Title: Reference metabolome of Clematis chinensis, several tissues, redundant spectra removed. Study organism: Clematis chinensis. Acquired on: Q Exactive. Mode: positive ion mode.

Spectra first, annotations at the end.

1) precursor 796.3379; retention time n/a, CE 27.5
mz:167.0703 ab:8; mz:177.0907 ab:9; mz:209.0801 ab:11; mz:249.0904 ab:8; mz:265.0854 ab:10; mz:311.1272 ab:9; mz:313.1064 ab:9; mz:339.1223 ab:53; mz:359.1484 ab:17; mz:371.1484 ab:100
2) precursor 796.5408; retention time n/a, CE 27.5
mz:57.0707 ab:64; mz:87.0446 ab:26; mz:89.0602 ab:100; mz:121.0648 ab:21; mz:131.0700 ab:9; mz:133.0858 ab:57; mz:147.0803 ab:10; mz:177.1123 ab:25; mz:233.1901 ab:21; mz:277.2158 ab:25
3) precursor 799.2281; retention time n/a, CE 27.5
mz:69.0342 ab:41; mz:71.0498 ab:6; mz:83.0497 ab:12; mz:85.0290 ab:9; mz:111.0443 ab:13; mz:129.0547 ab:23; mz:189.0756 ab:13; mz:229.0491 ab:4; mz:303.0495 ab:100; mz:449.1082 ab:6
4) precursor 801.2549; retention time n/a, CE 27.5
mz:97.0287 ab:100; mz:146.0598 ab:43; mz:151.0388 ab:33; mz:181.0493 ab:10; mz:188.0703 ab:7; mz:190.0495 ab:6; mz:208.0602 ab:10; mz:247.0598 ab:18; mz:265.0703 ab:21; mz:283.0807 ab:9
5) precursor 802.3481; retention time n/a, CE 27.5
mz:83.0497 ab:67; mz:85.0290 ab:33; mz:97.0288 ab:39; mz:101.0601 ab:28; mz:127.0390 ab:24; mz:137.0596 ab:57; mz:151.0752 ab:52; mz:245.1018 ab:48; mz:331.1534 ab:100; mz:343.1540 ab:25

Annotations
1 (796.3379): Unassigned.
2 (796.5408): C40H78NO14+; most likely C40H74O14 as [M+NH4]+. No structure assigned. Likely class: Benzene and substituted derivatives.
Chance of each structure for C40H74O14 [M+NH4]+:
  48% Triton X-100.13, CC(C)(C)CC(C)(C)c1ccc(OCCOCCOCCOCCOCCOCCOCCOCCOCCOCCOCCOCCOCCO)cc1
  15% CCCCCCCCc1ccc(OCCOCCOCCOCCOCCOCCOCCOCCOCCOCCOCCOCCOCCO)cc1
  37% something else
3 (799.2281): C35H43O21+; most likely C35H42O21 as [M+H]+. No structure assigned. Confidence 0.97.
4 (801.2549): Unknown.
5 (802.3481): Main product ions: 331.1534 C19H23O5+, 83.0497 C5H7O+. C37H56NO18+; most likely C37H52O18 as [M+NH4]+. No structure assigned. Confidence 0.94.
